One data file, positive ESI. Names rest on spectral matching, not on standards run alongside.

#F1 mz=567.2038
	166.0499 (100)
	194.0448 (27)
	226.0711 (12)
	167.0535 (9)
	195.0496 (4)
Likely formula C22H31NO15 ([M+NH4]+, ion C22H35N2O15+). Class: Benzoxazines. Confidence 0.99. RT = 2.1 min.
Candidates for C22H31NO15 [M+NH4]+, with the chance of each: COc1ccc2c(c1)OC(OC1OC(CO)C(O)C(OC3OC(CO)C(O)C(O)C3O)C1O)C(=O)N2OC (in silico) 0.07 | COc1ccc2c(c1)OC(OC1OC(COC3OC(CO)C(O)C(O)C3O)C(O)C(O)C1O)C(=O)N2OC (in silico) 0.05 | COc1ccc2c(c1)OC(OC1OC(CO)C(OC3OC(CO)C(O)C(O)C3O)C(O)C1O)C(=O)N2OC (in silico) 0.04 | none of these 0.84
Peak assignments: 166.0499: C8H8NO3+ | 194.0448: C9H8NO4+ | 226.0711: C10H12NO5+

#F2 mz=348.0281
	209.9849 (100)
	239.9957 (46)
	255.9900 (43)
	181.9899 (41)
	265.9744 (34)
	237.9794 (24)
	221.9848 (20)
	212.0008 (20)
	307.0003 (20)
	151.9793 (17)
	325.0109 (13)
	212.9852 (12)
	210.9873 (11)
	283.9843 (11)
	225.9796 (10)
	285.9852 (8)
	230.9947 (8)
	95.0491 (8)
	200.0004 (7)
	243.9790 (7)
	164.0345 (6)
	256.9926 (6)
Unassigned. RT = 2.2 min

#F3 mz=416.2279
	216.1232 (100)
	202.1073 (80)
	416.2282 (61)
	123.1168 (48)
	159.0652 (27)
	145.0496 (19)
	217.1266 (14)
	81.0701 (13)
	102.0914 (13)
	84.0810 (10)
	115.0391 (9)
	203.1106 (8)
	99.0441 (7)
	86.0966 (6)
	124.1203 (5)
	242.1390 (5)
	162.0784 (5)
Likely formula C20H33NO8 ([M+H]+, ion C20H34NO8+). Confidence 0.95. RT = 2.2 min.
Peak assignments: 81.0701: C6H9+ | 84.0810: C5H10N+ | 86.0966: C5H12N+ | 99.0441: C5H7O2+ | 102.0914: C5H12NO+ | 115.0391: C5H7O3+ | 123.1168: C9H15+ | 145.0496: C6H9O4+ | 159.0652: C7H11O4+ | 202.1073: C9H16NO4+ | 216.1232: C10H18NO4+ | 242.1390: C12H20NO4+ loss of C8H14O4 | 416.2282: precursor

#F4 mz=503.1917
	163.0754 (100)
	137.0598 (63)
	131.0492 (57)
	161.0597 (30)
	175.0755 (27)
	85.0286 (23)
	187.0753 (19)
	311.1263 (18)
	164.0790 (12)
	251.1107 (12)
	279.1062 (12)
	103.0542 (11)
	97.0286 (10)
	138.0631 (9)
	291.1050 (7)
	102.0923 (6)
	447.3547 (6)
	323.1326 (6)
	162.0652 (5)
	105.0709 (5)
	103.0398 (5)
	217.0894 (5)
Ion formula C26H31O10+; adduct and structure open. Confidence 0.99. RT = 2.2 min.
Peak assignments: 85.0286: C4H5O2+ | 97.0286: C5H5O2+ | 103.0398: C4H7O3+ | 103.0542: C8H7+ | 131.0492: C9H7O+ | 137.0598: C8H9O2+ | 161.0597: C10H9O2+ | 163.0754: C10H11O2+ | 175.0755: C11H11O2+ | 187.0753: C12H11O2+ | 279.1062: C11H19O8+ | 311.1263: C19H19O4+ loss of C7H12O6 | 323.1326: C13H23O9+ loss of C13H8O

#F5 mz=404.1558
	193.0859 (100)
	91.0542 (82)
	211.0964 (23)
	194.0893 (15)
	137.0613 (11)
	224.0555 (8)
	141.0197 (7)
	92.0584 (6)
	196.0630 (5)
Likely formula C17H22O10 ([M+NH4]+, ion C17H26NO10+). Class: Organooxygen compounds. Confidence 0.99. RT = 2.2 min.
Candidates for C17H22O10 [M+NH4]+, with the chance of each: O=C(Cc1ccccc1)OCC(CO)OC1OC(C(=O)O)C(O)C(O)C1O (in silico) 0.07 | O=C(Cc1ccccc1)OCC(O)COC1OC(C(=O)O)C(O)C(O)C1O (in silico) 0.04 | none of these 0.89
Peak assignments: 91.0542: C7H7+ | 193.0859: C11H13O3+ | 211.0964: C11H15O4+ loss of C6H11NO6 | 224.0555: C10H10NO5+ loss of C7H16O5

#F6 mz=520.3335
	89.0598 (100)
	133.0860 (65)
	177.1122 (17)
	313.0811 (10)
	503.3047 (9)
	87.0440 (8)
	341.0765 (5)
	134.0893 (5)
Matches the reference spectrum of undecaethylene glycol. Formula C22H46O12, ion [M+NH4]+, structure OCCOCCOCCOCCOCCOCCOCCOCCOCCOCCOCCO. Compound class: Organic oxygen compounds > Organooxygen compounds. RT = 2.3 min.
Peak assignments: 87.0440: C4H7O2+ | 89.0598: C4H9O2+ | 133.0860: C6H13O3+ | 177.1122: C8H17O4+ | 503.3047: C22H47O12+ loss of NH3

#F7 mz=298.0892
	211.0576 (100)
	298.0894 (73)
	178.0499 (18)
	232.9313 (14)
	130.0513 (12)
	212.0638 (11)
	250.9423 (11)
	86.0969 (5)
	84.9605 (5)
Unassigned. RT = 2.3 min

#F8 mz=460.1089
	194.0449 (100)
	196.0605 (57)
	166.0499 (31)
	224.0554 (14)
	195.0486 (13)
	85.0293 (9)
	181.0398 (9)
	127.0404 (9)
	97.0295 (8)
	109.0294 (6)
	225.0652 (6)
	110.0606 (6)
Ion formula C18H22NO13+; adduct and structure open. Confidence 1.00. RT = 2.3 min.
Peak assignments: 85.0293: C4H5O2+ | 109.0294: C6H5O2+ | 110.0606: C6H8NO+ | 166.0499: C8H8NO3+ | 194.0449: C9H8NO4+ | 196.0605: C9H10NO4+ | 224.0554: C10H10NO5+

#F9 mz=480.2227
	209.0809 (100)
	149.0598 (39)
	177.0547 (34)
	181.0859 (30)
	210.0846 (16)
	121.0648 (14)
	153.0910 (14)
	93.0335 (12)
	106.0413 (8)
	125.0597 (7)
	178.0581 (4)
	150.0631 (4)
Likely formula C24H30O9 ([M+NH4]+, ion C24H34NO9+). Confidence 0.96. RT = 2.3 min.
Peak assignments: 93.0335: C6H5O+ | 121.0648: C8H9O+ | 125.0597: C7H9O2+ | 149.0598: C9H9O2+ | 153.0910: C9H13O2+ | 177.0547: C10H9O3+ | 181.0859: C10H13O3+ | 209.0809: C11H13O4+

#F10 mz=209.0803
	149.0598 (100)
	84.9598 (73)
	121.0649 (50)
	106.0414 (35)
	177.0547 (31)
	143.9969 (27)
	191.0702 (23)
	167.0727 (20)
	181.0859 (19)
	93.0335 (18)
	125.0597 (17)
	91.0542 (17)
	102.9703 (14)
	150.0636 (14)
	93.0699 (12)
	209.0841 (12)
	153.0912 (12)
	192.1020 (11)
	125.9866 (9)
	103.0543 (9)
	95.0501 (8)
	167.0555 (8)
Ion formula C11H13O4+; adduct and structure open. Confidence 0.99. RT = 2.4 min.
Peak assignments: 91.0542: C7H7+ loss of C4H6O4 | 93.0335: C6H5O+ loss of C5H8O3 | 93.0699: C7H9+ loss of C4H4O4 | 95.0501: C6H7O+ loss of C5H6O3 | 103.0543: C8H7+ loss of C3H6O4 | 106.0414: C7H6O+• | 121.0649: C8H9O+ loss of C3H4O3 | 125.0597: C7H9O2+ loss of C4H4O2 | 149.0598: C9H9O2+ loss of C2H4O2 | 153.0912: C9H13O2+ loss of C2O2 | 177.0547: C10H9O3+ loss of CH4O | 181.0859: C10H13O3+ loss of CO | 191.0702: C11H11O3+ loss of H2O

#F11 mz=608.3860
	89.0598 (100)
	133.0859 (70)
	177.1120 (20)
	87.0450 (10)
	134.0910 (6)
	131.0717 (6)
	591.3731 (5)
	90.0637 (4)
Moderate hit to HO-PEG13-OH, OCCOCCOCCOCCOCCOCCOCCOCCOCCOCCOCCOCCOCCO; C26H54O14 as [M+NH4]+. The formula is firmer than the structure. RT = 2.5 min.
Peak assignments: 87.0450: C4H7O2+ | 89.0598: C4H9O2+ | 133.0859: C6H13O3+ | 177.1120: C8H17O4+

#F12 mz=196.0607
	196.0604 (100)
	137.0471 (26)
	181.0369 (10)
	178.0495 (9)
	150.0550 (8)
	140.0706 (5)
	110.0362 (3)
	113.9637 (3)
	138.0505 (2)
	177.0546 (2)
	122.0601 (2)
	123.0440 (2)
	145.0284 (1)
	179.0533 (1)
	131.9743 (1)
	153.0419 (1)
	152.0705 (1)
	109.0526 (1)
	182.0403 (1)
Ion formula C9H10NO4+; adduct and structure open. Confidence 1.00. RT = 2.5 min.
Peak assignments: 110.0362: C6H6O2+• | 122.0601: C7H8NO+ loss of C2H2O3 | 123.0440: C7H7O2+ loss of C2H3NO2 | 137.0471: C7H7NO2+• | 140.0706: C7H10NO2+ loss of C2O2 | 150.0550: C8H8NO2+ loss of CH2O2 | 152.0705: C8H10NO2+ loss of CO2 | 178.0495: C9H8NO3+ loss of H2O | 181.0369: C8H7NO4+• | 196.0604: precursor

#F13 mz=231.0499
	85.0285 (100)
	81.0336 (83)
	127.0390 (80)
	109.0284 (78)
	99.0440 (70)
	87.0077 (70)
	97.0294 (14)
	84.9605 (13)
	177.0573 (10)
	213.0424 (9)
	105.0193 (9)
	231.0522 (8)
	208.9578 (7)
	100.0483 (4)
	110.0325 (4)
Ion formula C9H11O7+; adduct and structure open. Confidence 0.99. RT = 2.5 min.
Peak assignments: 81.0336: C5H5O+ loss of C4H6O6 | 85.0285: C4H5O2+ loss of C5H6O5 | 87.0077: C3H3O3+ loss of C6H8O4 | 97.0294: C5H5O2+ loss of C4H6O5 | 99.0440: C5H7O2+ loss of C4H4O5 | 109.0284: C6H5O2+ loss of C3H6O5 | 127.0390: C6H7O3+ loss of C3H4O4 | 231.0522: precursor

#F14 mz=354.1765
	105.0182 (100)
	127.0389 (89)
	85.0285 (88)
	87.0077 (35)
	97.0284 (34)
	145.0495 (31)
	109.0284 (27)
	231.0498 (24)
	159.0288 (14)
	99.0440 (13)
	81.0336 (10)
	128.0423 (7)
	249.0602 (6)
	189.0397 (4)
Likely formula C14H24O9 ([M+NH4]+, ion C14H28NO9+). Class: Fatty Acyls. Confidence 1.00. RT = 2.5 min.
Candidates for C14H24O9 [M+NH4]+, with the chance of each: CC(C)CCOC1OC(COC(=O)CC(=O)O)C(O)C(O)C1O (in silico) 0.07 | CCCCCOC1OC(COC(=O)CC(=O)O)C(O)C(O)C1O (in silico) 0.05 | none of these 0.88
Peak assignments: 81.0336: C5H5O+ | 85.0285: C4H5O2+ | 87.0077: C3H3O3+ | 97.0284: C5H5O2+ | 99.0440: C5H7O2+ | 105.0182: C3H5O4+ | 109.0284: C6H5O2+ | 127.0389: C6H7O3+ | 145.0495: C6H9O4+ | 159.0288: C6H7O5+ loss of C8H21NO4 | 189.0397: C7H9O6+ loss of C7H19NO3

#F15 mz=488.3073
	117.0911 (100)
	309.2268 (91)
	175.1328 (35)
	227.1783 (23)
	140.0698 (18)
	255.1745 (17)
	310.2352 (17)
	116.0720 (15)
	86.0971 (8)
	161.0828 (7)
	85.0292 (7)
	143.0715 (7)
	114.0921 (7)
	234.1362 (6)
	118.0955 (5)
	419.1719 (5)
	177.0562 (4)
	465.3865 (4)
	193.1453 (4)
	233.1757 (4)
Likely formula C21H42O11 ([M+NH4]+, ion C21H46NO11+). Confidence 0.95. RT = 2.5 min.
Candidates for C21H42O11 [M+NH4]+, with the chance of each: CC(O)COC(C)COC(C)COC(C)COC(C)COC1OC(CO)C(O)C(O)C1O (in silico) 0.07 | CC(CO)OCC(C)OCC(C)OCC(C)OCC(C)OC1OC(CO)C(O)C(O)C1O (in silico) 0.06 | none of these 0.87
Peak assignments: 85.0292: C4H5O2+ | 117.0911: C6H13O2+ | 175.1328: C9H19O3+ | 227.1783: C17H23+ | 233.1757: C12H25O4+ | 255.1745: C18H23O+ | 309.2268: C15H33O6+ loss of C6H13NO5

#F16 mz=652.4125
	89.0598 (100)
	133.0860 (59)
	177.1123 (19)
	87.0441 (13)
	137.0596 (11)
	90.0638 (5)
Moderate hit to HO-PEG14-OH, OCCOCCOCCOCCOCCOCCOCCOCCOCCOCCOCCOCCOCCOCCO; C28H58O15 as [M+NH4]+. The formula is firmer than the structure. RT = 2.5 min.
Peak assignments: 87.0441: C4H7O2+ | 89.0598: C4H9O2+ | 133.0860: C6H13O3+ | 177.1123: C8H17O4+

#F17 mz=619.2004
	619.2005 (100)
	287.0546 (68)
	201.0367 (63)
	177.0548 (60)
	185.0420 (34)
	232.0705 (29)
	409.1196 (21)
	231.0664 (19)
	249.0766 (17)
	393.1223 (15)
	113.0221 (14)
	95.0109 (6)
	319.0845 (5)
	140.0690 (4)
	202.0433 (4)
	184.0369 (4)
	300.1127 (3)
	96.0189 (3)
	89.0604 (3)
Likely formula C28H36O14 ([M+Na]+, ion C28H36NaO14+). Confidence 0.99. RT = 2.6 min.
Candidates for C28H36O14 [M+Na]+, with the chance of each: COc1cc(C(O)C(COC2OC(CO)C(O)C(O)C2O)Oc2c(OC)cc(C=CCO)cc2OC)cc2c1OCO2 (in silico) 0.07 | COc1cc(C=CCO)cc(OC)c1OC(CO)C(=O)c1cc(OC)c(OC2OC(CO)C(O)C(O)C2O)c(OC)c1 (in silico) 0.03 | none of these 0.90
Peak assignments: 89.0604: C4H9O2+ | 95.0109: C3H4NaO2+ | 177.0548: C10H9O3+ | 185.0420: C6H10NaO5+ | 201.0367: C6H10NaO6+ | 231.0664: C13H11O4+ | 232.0705: C11H13NaO4+• | 249.0766: C13H13O5+ | 287.0546: C15H11O6+ | 393.1223: C12H25O14+ | 619.2005: precursor

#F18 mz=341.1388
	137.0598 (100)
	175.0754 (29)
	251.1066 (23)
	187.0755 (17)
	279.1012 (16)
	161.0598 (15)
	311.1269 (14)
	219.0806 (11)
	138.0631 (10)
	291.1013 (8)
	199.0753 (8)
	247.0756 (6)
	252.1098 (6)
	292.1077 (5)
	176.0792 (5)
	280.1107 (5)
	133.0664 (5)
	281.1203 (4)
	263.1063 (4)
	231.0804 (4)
Ion formula C20H21O5+; adduct and structure open. Confidence 1.00. RT = 2.6 min.
Candidates for C20H22O6 [M+H-H2O]+, with the chance of each: Dehydrodiconiferyl alcohol, COc1cc(C2Oc3c(OC)cc(C=CCO)cc3C2CO)ccc1O 0.09 | COc1cc(C2Oc3cc(C=CCO)cc(OC)c3C2CO)ccc1O 0.03 | none of these 0.88
Peak assignments: 137.0598: C8H9O2+ | 161.0598: C10H9O2+ loss of C10H12O3 | 175.0754: C11H11O2+ loss of C9H10O3 | 187.0755: C12H11O2+ loss of C8H10O3 | 199.0753: C13H11O2+ loss of C7H10O3 | 219.0806: C16H11O+ loss of C4H10O4 | 231.0804: C17H11O+ loss of C3H10O4 | 247.0756: C17H11O2+ loss of C3H10O3 | 251.1066: C17H15O2+ loss of C3H6O3 | 263.1063: C18H15O2+ loss of C2H6O3 | 279.1012: C18H15O3+ loss of C2H6O2 | 291.1013: C19H15O3+ loss of CH6O2 | 311.1269: C19H19O4+ loss of CH2O

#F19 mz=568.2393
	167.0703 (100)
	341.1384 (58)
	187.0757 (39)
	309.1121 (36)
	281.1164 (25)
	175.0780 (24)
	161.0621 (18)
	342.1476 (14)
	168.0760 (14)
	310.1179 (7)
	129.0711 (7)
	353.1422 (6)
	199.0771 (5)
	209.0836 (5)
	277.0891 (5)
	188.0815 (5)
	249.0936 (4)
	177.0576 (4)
Likely formula C27H34O12 ([M+NH4]+, ion C27H38NO12+). Class: 2-arylbenzofuran flavonoids. Confidence 0.99. RT = 2.6 min.
Candidates for C27H34O12 [M+NH4]+, with the chance of each: COc1cc(C2Oc3c(OC)cc(C=CCOC4OC(CO)C(O)C(O)C4O)cc3C2CO)cc(OC)c1O (in silico) 0.13 | Scorzonoside, COc1cc(C2Oc3c(OC)cc(C=CCO)cc3C2CO)cc(OC)c1OC1OC(CO)C(O)C(O)C1O 0.07 | none of these 0.80
Peak assignments: 167.0703: C9H11O3+ | 187.0757: C12H11O2+ | 281.1164: C18H17O3+ | 309.1121: C19H17O4+ | 341.1384: C20H21O5+ | 342.1476: C20H22O5+•

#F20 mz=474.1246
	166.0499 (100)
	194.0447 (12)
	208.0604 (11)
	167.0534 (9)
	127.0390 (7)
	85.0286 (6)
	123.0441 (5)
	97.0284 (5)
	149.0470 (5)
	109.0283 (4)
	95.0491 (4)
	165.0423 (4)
Ion formula C19H24NO13+; adduct and structure open. Class: Organooxygen compounds. Confidence 0.99. RT = 2.7 min.
Peak assignments: 85.0286: C4H5O2+ | 95.0491: C6H7O+ | 97.0284: C5H5O2+ | 109.0283: C6H5O2+ | 123.0441: C7H7O2+ | 127.0390: C6H7O3+ | 166.0499: C8H8NO3+ | 194.0447: C9H8NO4+ | 208.0604: C10H10NO4+

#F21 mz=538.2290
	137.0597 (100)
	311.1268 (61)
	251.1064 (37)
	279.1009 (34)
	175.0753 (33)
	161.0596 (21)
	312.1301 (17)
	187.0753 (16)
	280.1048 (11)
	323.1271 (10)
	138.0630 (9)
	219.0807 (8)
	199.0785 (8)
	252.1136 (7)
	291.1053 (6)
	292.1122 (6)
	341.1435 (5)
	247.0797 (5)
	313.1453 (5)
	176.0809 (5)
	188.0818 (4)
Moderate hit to Dehydrodiconiferyl alcohol 4-O-beta-D-glucopyranoside, COc1cc(C2Oc3c(OC)cc(C=CCO)cc3C2CO)ccc1OC1OC(CO)C(O)C(O)C1O; C26H32O11 as [M+NH4]+. The formula is firmer than the structure. Belongs to Phenylpropanoids and polyketides > 2-arylbenzofuran flavonoids. RT = 2.7 min.
Peak assignments: 137.0597: C8H9O2+ | 161.0596: C10H9O2+ | 175.0753: C11H11O2+ | 187.0753: C12H11O2+ | 219.0807: C16H11O+ | 251.1064: C17H15O2+ | 279.1009: C18H15O3+ | 292.1122: C22H14N+ | 311.1268: C19H19O4+ | 341.1435: C13H25O10+ loss of C13H11NO

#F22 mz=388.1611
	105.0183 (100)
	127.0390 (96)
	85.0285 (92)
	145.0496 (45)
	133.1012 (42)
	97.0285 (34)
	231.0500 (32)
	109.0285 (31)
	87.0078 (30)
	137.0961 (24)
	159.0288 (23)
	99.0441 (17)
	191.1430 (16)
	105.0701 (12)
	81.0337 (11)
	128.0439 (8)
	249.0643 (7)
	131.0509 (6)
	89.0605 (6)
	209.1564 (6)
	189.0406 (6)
Likely formula C17H22O9 ([M+NH4]+, ion C17H26NO9+). Class: Organooxygen compounds. Confidence 0.96. RT = 2.7 min.
Candidates for C17H22O9 [M+NH4]+, with the chance of each: O=C(O)CC(=O)OCC1OC(OCCc2ccccc2)C(O)C(O)C1O (in silico) 0.15 | none of these 0.85
Peak assignments: 81.0337: C5H5O+ | 85.0285: C4H5O2+ | 87.0078: C3H3O3+ | 89.0605: C4H9O2+ | 97.0285: C5H5O2+ | 99.0441: C5H7O2+ | 105.0183: C3H5O4+ | 105.0701: C8H9+ | 109.0285: C6H5O2+ | 127.0390: C6H7O3+ | 133.1012: C10H13+ | 137.0961: C9H13O+ | 145.0496: C6H9O4+ | 159.0288: C6H7O5+ | 191.1430: C13H19O+ loss of C4H7NO8 | 231.0500: C9H11O7+ loss of C8H15NO2

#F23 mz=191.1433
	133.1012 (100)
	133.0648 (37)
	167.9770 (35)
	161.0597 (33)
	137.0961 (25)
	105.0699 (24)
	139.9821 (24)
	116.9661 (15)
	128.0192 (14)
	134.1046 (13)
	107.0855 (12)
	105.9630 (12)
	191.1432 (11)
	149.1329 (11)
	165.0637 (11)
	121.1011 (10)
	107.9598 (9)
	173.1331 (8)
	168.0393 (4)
Ion formula C13H19O+; adduct and structure open. Confidence 0.95. RT = 2.7 min.
Candidates for C13H18O [M+H]+, with the chance of each: 3-(4-Isopropylphenyl)isobutyraldehyde, CC(C=O)Cc1ccc(C(C)C)cc1 0.06 | 4-methyl-4-(4-methylphenyl)pentan-2-one, CC(=O)CC(C)(C)c1ccc(C)cc1 0.04 | none of these 0.90
Peak assignments: 105.0699: C8H9+ loss of C5H10O | 107.0855: C8H11+ loss of C5H8O | 121.1011: C9H13+ loss of C4H6O | 133.0648: C9H9O+ loss of C4H10 | 133.1012: C10H13+ loss of C3H6O | 137.0961: C9H13O+ loss of C4H6 | 149.1329: C11H17+ loss of C2H2O | 173.1331: C13H17+ loss of H2O | 191.1432: precursor

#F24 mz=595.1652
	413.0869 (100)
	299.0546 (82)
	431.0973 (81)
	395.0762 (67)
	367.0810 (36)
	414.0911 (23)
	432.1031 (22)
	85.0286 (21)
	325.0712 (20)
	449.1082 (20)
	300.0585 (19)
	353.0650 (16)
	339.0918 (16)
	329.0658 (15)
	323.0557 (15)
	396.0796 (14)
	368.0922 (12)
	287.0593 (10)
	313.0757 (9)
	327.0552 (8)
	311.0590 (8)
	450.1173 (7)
Ion formula C27H31O15+; adduct and structure open. Confidence 1.00. RT = 2.7 min.
Peak assignments: 85.0286: C4H5O2+ | 299.0546: C16H11O6+ | 313.0757: C10H17O11+ | 323.0557: C18H11O6+ | 325.0712: C18H13O6+ | 327.0552: C10H15O12+ | 329.0658: C17H13O7+ | 339.0918: C12H19O11+ | 353.0650: C19H13O7+ | 367.0810: C20H15O7+ | 413.0869: C21H17O9+ loss of C6H14O6 | 431.0973: C21H19O10+ loss of C6H12O5 | 449.1082: C21H21O11+ loss of C6H10O4

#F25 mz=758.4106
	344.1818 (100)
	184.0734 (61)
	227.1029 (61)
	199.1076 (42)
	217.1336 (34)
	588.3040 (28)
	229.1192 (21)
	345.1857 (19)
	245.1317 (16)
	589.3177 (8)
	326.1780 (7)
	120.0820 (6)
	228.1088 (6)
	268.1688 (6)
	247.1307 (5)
Unassigned. RT = 2.8 min

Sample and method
Sample origin: Zea mays with Bacillus subtilis
MS platform: Q-Exactive
Preparation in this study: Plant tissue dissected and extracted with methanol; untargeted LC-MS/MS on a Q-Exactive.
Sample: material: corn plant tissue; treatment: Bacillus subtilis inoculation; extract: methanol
Dataset: Corn-Bacillus Interaction V
Keywords: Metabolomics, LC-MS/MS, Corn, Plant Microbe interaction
